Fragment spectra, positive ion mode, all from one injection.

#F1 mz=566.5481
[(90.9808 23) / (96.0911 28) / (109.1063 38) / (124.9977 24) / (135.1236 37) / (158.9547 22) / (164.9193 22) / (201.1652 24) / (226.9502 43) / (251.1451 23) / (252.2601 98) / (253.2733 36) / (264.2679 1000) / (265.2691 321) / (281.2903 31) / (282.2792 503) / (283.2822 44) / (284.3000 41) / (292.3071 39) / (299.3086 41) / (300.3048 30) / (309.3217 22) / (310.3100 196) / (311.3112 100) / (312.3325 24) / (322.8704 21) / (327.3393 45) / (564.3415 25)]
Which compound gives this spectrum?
Level 3: Cer 18:1;O2/18:0 | C36H71NO3 | [M+H]+. Retention time: 9.8 min.
Assigned peaks: 282.2792 C18H36NO+

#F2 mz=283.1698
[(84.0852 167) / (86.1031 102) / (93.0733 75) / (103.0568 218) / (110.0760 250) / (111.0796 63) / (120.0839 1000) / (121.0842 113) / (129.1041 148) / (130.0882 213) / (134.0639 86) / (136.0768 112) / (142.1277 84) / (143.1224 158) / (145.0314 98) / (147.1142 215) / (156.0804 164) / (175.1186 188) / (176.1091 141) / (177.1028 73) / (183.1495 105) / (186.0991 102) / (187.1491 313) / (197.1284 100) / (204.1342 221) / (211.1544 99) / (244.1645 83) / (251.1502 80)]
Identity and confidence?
No annotation. Retention time: 3.0 min.

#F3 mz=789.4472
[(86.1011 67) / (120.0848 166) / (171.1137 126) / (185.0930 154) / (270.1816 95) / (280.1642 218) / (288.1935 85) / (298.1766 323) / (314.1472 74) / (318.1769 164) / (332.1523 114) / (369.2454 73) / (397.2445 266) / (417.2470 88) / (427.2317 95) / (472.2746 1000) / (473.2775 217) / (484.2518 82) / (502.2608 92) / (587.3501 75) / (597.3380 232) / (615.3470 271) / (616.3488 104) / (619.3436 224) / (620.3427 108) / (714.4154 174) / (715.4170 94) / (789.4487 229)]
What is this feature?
Likely formula C38H60N8O10 ([M+H]+, ion C38H61N8O10+). Likely class: Polypeptides. (p = 0.95). Retention time: 4.0 min.
Assigned peaks: 171.1137 C8H15N2O2+; 185.0930 C8H13N2O3+; 270.1816 C13H24N3O3+; 298.1766 C14H24N3O4+; 472.2746 C16H38N7O9+; 484.2518 C20H34N7O7+; 715.4170 C35H55N8O8+ loss of C3H6O2; 789.4487 C38H61N8O10+ (precursor)

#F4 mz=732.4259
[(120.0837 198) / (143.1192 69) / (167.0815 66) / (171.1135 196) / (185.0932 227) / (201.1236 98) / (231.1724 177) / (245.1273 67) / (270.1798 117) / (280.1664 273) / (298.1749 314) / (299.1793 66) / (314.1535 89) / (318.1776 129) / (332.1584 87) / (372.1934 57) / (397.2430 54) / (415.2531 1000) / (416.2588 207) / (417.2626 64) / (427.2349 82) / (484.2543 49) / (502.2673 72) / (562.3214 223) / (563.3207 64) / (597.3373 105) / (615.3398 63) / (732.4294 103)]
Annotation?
Likely formula C36H57N7O9 ([M+H]+, ion C36H58N7O9+). (p = 0.91). Retention time: 4.3 min.
Assigned peaks: 143.1192 C7H15N2O+; 167.0815 C8H11N2O2+; 171.1135 C8H15N2O2+; 185.0932 C8H13N2O3+; 201.1236 C9H17N2O3+; 231.1724 C11H23N2O3+; 270.1798 C8H24N5O5+; 280.1664 C14H22N3O3+; 318.1776 C12H24N5O5+; 332.1584 C12H22N5O6+; 415.2531 C14H35N6O8+; 615.3398 C32H47N4O8+ loss of C4H11N3O; 732.4294 C36H58N7O9+ (precursor)

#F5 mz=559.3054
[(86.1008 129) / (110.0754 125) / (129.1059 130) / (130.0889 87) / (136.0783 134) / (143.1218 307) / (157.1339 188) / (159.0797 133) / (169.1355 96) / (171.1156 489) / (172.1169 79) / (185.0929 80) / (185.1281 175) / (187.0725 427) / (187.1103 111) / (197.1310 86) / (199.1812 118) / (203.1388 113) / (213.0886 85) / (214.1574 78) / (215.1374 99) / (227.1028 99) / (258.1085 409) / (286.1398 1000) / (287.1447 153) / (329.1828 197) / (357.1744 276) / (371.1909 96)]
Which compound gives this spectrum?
Likely formula C24H42N6O9 ([M+H]+, ion C24H43N6O9+). Likely class: Carboxylic acids and derivatives. (p = 0.93). Retention time: 3.0 min.
Assigned peaks: 157.1339 C8H17N2O+; 159.0797 C9H9N3+•; 185.0929 C8H13N2O3+; 187.1103 C11H13N3+•; 199.1812 C11H23N2O+; 227.1028 C10H15N2O4+; 357.1744 C10H25N6O8+; 371.1909 C11H27N6O8+ loss of C13H16O

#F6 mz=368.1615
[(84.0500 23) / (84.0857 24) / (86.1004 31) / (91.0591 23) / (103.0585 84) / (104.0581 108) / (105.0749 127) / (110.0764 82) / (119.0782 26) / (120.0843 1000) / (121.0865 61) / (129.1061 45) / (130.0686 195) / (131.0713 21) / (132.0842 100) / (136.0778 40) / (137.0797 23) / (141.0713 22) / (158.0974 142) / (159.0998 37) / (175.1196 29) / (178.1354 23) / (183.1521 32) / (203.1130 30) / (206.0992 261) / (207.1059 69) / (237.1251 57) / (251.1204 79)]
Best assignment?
Likely formula C17H25N3O4S ([M+H]+, ion C17H26N3O4S+). (p = 0.97). Retention time: 3.1 min.
Chance of each structure for C17H25N3O4S [M+H]+: Met-Phe-Ala, CSCCC(N)C(=O)NC(Cc1ccccc1)C(=O)NC(C)C(=O)O 47%; not listed 53%
Assigned peaks: 103.0585 C5H11S+; 120.0843 C5H14NS+; 130.0686 C6H12NS+; 132.0842 C6H14NS+; 158.0974 C11H12N+; 207.1059 C9H19O3S+ loss of C8H7N3O; 237.1251 C12H17N2O3+ loss of C5H9NOS; 251.1204 C16H15N2O+ loss of CH11NO3S

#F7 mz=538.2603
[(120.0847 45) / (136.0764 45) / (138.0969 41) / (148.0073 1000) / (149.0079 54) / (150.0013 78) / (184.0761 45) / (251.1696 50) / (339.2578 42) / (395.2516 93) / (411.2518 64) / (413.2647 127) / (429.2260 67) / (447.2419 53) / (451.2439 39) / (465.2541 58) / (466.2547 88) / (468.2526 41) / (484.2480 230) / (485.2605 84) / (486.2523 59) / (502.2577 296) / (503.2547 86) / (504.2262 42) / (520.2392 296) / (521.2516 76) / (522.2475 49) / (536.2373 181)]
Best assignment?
Unassigned. Retention time: 5.2 min.

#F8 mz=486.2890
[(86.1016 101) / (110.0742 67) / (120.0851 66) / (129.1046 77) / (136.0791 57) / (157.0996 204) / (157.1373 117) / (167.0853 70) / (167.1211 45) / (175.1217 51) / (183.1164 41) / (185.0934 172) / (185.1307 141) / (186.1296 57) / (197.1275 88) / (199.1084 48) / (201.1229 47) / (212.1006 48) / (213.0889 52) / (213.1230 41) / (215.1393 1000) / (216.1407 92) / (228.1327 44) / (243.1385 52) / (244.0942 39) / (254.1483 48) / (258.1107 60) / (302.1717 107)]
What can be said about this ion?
Likely formula C22H39N5O7 ([M+H]+, ion C22H40N5O7+). Likely class: Polypeptides. (p = 0.93). Retention time: 3.1 min.
Chance of each structure for C22H39N5O7 [M+H]+: CC(C)CC(N)C(=O)NC(C)C(=O)NC(CO)C(=O)N1CCCC1C(=O)NC(C(=O)O)C(C)C (in silico) 9%; CC(C)CC(NC(=O)C(C)N)C(=O)NC(CO)C(=O)N1CCCC1C(=O)NC(C(=O)O)C(C)C (in silico) 3%; not listed 88%
Assigned peaks: 167.0853 C13H11+; 185.0934 C8H13N2O3+; 186.1296 C13H16N+; 199.1084 C9H15N2O3+; 213.0889 C9H13N2O4+; 215.1393 C10H19N2O3+; 228.1327 C5H18N5O5+; 243.1385 C16H19O2+; 302.1717 C13H24N3O5+ loss of C9H16N2O2

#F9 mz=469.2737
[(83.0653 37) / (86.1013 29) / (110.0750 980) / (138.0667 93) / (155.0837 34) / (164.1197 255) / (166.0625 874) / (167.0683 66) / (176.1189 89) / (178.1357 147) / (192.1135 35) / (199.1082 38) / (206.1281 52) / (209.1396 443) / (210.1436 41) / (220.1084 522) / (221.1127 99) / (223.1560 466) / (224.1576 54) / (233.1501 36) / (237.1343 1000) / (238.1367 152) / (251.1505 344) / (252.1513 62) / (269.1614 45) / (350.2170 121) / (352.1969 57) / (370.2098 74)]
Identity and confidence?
Likely formula C21H36N6O6 ([M+H]+, ion C21H37N6O6+). Likely class: Polypeptides. (p = 0.98). Retention time: 2.5 min.
Chance of each structure for C21H36N6O6 [M+H]+: CCC(C)C(NC(=O)C(Cc1cnc[nH]1)NC(=O)C(N)C(C)C)C(=O)NC(C(=O)O)C(C)O (in silico) 11%; CC(C)CC(NC(=O)C(Cc1cnc[nH]1)NC(=O)C(N)C(C)C)C(=O)NC(C(=O)O)C(C)O (in silico) 5%; not listed 84%
Assigned peaks: 138.0667 C6H8N3O+; 164.1197 C9H14N3+; 166.0625 C7H8N3O2+; 176.1189 C10H14N3+; 220.1084 C11H14N3O2+; 237.1343 C10H21O6+; 269.1614 C12H21N4O3+; 370.2098 C16H28N5O5+ loss of C5H9NO

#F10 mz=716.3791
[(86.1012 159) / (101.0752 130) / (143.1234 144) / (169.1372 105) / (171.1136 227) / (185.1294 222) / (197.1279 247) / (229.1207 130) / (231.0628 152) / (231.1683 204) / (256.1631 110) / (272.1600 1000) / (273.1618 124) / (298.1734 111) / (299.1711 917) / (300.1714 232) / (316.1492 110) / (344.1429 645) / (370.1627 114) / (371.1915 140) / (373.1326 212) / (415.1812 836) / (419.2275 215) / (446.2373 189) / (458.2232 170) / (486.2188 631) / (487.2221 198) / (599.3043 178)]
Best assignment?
Best formula C41H46FN9O2 as [M+H]+; not identified further. Retention time: 3.9 min.
Assigned peaks: 143.1234 C9H16F+; 171.1136 C8H15N2O2+; 185.1294 C9H17N2O2+; 299.1711 C19H22FNO+•; 316.1492 C22H20O2+•; 344.1429 C21H18N3O2+; 373.1326 C19H14FN8+; 599.3043 C36H36FN8+ loss of C5H11NO2

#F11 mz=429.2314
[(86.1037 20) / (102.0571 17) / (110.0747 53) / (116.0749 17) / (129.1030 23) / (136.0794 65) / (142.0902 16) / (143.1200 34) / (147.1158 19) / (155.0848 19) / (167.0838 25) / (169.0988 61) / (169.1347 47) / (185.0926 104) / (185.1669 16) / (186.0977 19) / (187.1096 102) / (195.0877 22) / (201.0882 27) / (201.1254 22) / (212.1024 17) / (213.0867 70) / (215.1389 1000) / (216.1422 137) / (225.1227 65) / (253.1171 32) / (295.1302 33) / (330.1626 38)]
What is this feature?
Likely formula C19H32N4O7 ([M+H]+, ion C19H33N4O7+). Likely class: Polypeptides. (p = 0.94). Retention time: 2.7 min.
Chance of each structure for C19H32N4O7 [M+H]+: CC(C)C(N)C(=O)NC(CC(=O)O)C(=O)N1CCCC1C(=O)NC(C(=O)O)C(C)C (in silico) 14%; CC(C)C(NC(=O)C1CCCN1C(=O)C(NC(=O)C(N)CC(=O)O)C(C)C)C(=O)O (in silico) 3%; not listed 83%
Assigned peaks: 169.0988 C8H13N2O2+; 169.1347 C9H17N2O+; 185.0926 C8H13N2O3+; 187.1096 C8H15N2O3+; 213.0867 C9H13N2O4+; 215.1389 C10H19N2O3+

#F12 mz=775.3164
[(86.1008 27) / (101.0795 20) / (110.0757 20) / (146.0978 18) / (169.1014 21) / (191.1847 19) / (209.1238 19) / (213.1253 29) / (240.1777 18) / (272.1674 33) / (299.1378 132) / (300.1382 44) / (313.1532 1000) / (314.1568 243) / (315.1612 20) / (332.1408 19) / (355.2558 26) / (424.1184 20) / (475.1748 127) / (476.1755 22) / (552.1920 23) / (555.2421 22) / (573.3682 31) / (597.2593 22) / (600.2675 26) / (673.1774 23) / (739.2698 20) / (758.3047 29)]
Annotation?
Likely formula C40H46N4O12 ([M+H]+, ion C40H47N4O12+). Likely class: Tetrapyrroles and derivatives. (p = 0.93). Retention time: 5.7 min.
Assigned peaks: 313.1532 C13H21N4O5+

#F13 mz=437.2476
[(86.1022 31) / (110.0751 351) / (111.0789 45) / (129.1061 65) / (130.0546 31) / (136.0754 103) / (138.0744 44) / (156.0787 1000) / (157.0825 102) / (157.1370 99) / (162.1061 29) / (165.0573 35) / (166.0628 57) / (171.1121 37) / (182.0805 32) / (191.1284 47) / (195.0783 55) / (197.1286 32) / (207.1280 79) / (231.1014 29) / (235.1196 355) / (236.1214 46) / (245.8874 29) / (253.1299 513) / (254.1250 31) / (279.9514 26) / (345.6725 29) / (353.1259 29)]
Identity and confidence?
Likely formula C20H32N6O5 ([M+H]+, ion C20H33N6O5+). Likely class: Polypeptides. (p = 0.94). Retention time: 2.1 min.
Chance of each structure for C20H32N6O5 [M+H]+: CCC(C)C(NC(=O)C(C)N)C(=O)N1CCCC1C(=O)NC(Cc1cnc[nH]1)C(=O)O (in silico) 11%; CC(C)CC(NC(=O)C(C)N)C(=O)N1CCCC1C(=O)NC(Cc1cnc[nH]1)C(=O)O (in silico) 7%; not listed 82%
Assigned peaks: 136.0754 C8H10NO+; 191.1284 C9H19O4+; 195.0783 C9H11N2O3+; 235.1196 C11H15N4O2+; 253.1299 C11H17N4O3+ loss of C9H16N2O2

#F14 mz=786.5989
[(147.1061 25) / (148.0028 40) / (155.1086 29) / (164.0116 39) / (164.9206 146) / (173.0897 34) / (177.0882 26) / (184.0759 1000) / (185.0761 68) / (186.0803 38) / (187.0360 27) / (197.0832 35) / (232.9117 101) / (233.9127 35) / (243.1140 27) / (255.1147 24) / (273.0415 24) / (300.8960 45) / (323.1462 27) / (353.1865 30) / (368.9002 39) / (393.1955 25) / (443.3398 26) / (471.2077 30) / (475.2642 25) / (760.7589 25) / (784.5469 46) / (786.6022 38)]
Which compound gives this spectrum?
The ion is C44H85NO8P+. Likely class: Glycerophospholipids. (p = 0.93). Retention time: 10.0 min.
Assigned peaks: 184.0759 C12H10NO+; 786.6022 C44H85NO8P+ (precursor)

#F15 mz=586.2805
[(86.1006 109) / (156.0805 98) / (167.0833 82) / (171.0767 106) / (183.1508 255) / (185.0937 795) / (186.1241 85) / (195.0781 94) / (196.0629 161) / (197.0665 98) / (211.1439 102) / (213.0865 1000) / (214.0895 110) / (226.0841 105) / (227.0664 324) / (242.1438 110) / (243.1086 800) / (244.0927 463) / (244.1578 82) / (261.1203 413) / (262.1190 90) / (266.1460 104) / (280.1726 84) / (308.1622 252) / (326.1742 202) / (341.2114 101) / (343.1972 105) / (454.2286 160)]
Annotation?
Likely formula C24H39N7O10 ([M+H]+, ion C24H40N7O10+). Likely class: Polypeptides. (p = 0.96). Retention time: 2.1 min.
Chance of each structure for C24H39N7O10 [M+H]+: CC(C)CC(NC(=O)C1CCCN1C(=O)C(N)CC(=O)O)C(=O)NC(CCC(N)=O)C(=O)NC(CC(N)=O)C(=O)O (in silico) 12%; not listed 88%
Assigned peaks: 167.0833 C8H11N2O2+; 171.0767 C7H11N2O3+; 183.1508 C10H19N2O+; 185.0937 C8H13N2O3+; 186.1241 C8H16N3O2+; 195.0781 C9H11N2O3+; 196.0629 C10H6N5+; 197.0665 C6H13O7+; 227.0664 C9H11N2O5+; 242.1438 C15H18N2O+•; 244.1578 C13H18N5+; 261.1203 C9H17N4O5+; 262.1190 C13H16N3O3+; 266.1460 C8H20N5O5+; 280.1726 C8H22N7O4+; 454.2286 C15H32N7O9+ loss of C9H8O

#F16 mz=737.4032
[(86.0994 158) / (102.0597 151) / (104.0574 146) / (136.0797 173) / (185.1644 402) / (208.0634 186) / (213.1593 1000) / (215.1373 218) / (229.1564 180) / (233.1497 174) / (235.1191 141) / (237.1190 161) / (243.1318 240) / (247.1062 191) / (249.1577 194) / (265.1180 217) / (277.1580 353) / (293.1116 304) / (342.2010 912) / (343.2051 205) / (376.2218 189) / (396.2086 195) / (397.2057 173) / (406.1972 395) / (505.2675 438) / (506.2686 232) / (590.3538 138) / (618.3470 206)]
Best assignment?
Likely formula C35H56N6O11 ([M+H]+, ion C35H57N6O11+). (p = 0.93). Retention time: 3.7 min.
Assigned peaks: 208.0634 C11H6N5+; 229.1564 C11H21N2O3+; 233.1497 C10H21N2O4+; 237.1190 C7H17N4O5+; 243.1318 C6H19N4O6+; 249.1577 C9H21N4O4+; 277.1580 C18H19N3+•; 293.1116 C9H17N4O7+; 342.2010 C11H28N5O7+; 376.2218 C15H30N5O6+; 590.3538 C29H52NO11+ loss of C6H5N5; 618.3470 C28H50N4O11+•

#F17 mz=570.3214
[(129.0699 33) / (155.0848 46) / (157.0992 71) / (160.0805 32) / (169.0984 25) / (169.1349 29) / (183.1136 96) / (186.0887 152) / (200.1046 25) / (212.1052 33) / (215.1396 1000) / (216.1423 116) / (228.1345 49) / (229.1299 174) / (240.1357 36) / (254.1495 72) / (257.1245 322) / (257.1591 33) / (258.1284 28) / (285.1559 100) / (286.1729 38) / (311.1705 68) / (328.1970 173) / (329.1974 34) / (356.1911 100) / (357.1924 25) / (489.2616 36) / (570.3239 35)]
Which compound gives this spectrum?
Likely formula C25H43N7O8 ([M+H]+, ion C25H44N7O8+). Likely class: Polypeptides. (p = 0.90). Retention time: 2.9 min.
Chance of each structure for C25H43N7O8 [M+H]+: CC(N)C(=O)NCC(=O)NCC(=O)NC(C)C(=O)NC(C(=O)N1CCCC1C(=O)NC(C(=O)O)C(C)C)C(C)C (in silico) 7%; CC(NC(=O)CN)C(=O)NCC(=O)NC(C)C(=O)NC(C(=O)N1CCCC1C(=O)NC(C(=O)O)C(C)C)C(C)C (in silico) 3%; not listed 90%
Assigned peaks: 183.1136 C9H15N2O2+; 186.0887 C7H12N3O3+; 215.1396 C10H19N2O3+; 228.1345 C10H18N3O3+; 229.1299 C9H17N4O3+; 356.1911 C10H26N7O7+; 570.3239 C25H44N7O8+ (precursor)

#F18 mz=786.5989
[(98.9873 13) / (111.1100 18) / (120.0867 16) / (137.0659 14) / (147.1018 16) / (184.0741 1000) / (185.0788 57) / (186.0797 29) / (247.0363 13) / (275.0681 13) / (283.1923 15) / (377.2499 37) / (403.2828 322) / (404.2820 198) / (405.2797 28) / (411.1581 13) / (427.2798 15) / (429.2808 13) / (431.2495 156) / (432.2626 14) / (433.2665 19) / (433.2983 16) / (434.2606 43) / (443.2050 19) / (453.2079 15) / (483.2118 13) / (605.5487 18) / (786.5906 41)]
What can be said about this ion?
Level 3: PC 36:2 | C44H84NO8P | [M+H]+. Retention time: 8.1 min.
Assigned peaks: 184.0741 C5H15NO4P+; 404.2820 C24H38NO4+

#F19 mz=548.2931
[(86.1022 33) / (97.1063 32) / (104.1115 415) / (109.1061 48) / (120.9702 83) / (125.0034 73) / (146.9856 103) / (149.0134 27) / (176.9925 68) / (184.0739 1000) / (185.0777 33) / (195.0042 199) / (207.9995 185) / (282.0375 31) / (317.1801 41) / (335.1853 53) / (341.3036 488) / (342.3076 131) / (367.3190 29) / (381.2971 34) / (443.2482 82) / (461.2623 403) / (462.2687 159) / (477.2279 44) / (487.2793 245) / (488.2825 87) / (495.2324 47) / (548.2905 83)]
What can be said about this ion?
The ion is C24H48NNaO9P+. Likely class: Glycerophospholipids. (p = 0.93). Retention time: 7.5 min.
Assigned peaks: 146.9856 C4H4O4P+; 176.9925 C3H7NaO5P+; 195.0042 C3H9NaO6P+; 207.9995 C3H8NNaO6P+; 487.2793 C23H45NaO7P+ loss of CH3NO2

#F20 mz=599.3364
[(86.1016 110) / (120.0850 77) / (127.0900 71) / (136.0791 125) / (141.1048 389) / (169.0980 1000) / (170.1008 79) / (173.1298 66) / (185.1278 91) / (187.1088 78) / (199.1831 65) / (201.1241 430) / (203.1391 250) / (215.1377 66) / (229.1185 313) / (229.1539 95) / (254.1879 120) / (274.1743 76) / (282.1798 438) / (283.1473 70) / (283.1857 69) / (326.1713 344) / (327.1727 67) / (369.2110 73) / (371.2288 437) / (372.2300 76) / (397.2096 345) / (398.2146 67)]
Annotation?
Likely formula C27H46N6O9 ([M+H]+, ion C27H47N6O9+). Likely class: Polypeptides. (p = 0.96). Retention time: 3.6 min.
Assigned peaks: 169.0980 C8H13N2O2+; 173.1298 C8H17N2O2+; 187.1088 C8H15N2O3+; 201.1241 C9H17N2O3+; 203.1391 C9H19N2O3+; 229.1185 C10H17N2O4+; 254.1879 C13H24N3O2+; 369.2110 C12H29N6O7+; 397.2096 C18H29N4O6+

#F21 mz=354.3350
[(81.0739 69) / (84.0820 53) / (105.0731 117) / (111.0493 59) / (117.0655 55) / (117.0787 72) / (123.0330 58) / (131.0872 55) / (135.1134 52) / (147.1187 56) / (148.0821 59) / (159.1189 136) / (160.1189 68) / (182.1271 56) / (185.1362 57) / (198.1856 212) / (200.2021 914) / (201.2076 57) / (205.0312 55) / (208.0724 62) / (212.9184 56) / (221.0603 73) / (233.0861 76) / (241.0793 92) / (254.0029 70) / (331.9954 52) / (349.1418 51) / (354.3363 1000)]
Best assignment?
The ion is C22H44NO2+. (p = 0.93). Retention time: 5.0 min.
Assigned peaks: 84.0820 C5H10N+; 198.1856 C12H24NO+ loss of C10H20O; 200.2021 C12H26NO+ loss of C10H18O; 354.3363 C22H44NO2+ (precursor)

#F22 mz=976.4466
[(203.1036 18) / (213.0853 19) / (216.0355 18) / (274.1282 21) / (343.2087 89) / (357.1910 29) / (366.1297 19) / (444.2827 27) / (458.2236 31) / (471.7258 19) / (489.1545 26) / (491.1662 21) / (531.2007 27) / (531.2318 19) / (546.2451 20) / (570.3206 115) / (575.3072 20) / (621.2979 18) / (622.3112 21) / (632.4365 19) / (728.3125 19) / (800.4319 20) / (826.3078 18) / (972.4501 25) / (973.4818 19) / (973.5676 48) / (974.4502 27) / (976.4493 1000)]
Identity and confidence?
Not annotated. Retention time: 2.9 min.

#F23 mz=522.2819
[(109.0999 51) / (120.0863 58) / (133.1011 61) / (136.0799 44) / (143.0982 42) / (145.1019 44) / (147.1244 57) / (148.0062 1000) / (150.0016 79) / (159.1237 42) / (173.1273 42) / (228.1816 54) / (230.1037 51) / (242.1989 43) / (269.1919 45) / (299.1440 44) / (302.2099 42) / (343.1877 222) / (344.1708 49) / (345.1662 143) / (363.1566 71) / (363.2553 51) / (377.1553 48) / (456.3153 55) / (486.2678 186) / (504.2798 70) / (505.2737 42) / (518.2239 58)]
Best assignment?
The ion is C26H45NNaO6S+. Likely class: Steroids and steroid derivatives. (p = 1.00). Retention time: 4.9 min.
Chance of each structure for C26H45NO6S [M+Na]+: Taurodeoxycholic acid, CC(CCC(=O)NCCS(=O)(=O)O)C1CCC2C3CCC4CC(O)CCC4(C)C3CC(O)C12C 11%; Taurochenodeoxycholic acid, CC(CCC(=O)NCCS(=O)(=O)O)C1CCC2C3C(O)CC4CC(O)CCC4(C)C3CCC12C 5%; not listed 84%
Assigned peaks: 133.1011 C10H13+; 136.0799 C5H14NOS+; 145.1019 C11H13+; 148.0062 C4H6NO3S+; 230.1037 C10H16NO5+; 299.1440 C17H24NaOS+; 302.2099 C17H29NNaO2+; 343.1877 C19H28NaO4+ loss of C7H17NO2S; 363.2553 C22H35O4+ loss of C4H10NNaO2S; 504.2798 C26H43NNaO5S+ loss of H2O

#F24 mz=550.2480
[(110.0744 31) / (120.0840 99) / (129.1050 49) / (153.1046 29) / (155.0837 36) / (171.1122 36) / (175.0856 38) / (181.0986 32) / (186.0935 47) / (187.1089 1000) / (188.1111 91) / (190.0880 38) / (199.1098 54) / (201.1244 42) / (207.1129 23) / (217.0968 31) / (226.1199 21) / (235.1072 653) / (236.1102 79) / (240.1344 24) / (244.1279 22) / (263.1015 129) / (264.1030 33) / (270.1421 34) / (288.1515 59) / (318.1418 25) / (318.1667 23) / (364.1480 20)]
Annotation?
The ion is C25H36N5O9+. Likely class: Polypeptides. (p = 0.98). Retention time: 3.0 min.
Assigned peaks: 187.1089 C8H15N2O3+; 199.1098 C9H15N2O3+; 201.1244 C9H17N2O3+

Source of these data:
Source: Mus musculus
Instrument: maXis 4G
Extract: methanol-water (7:3)
Treatment: PLT bile acid gavage
Material: ileum
Data set: Bile acids gavage experiment
Accession: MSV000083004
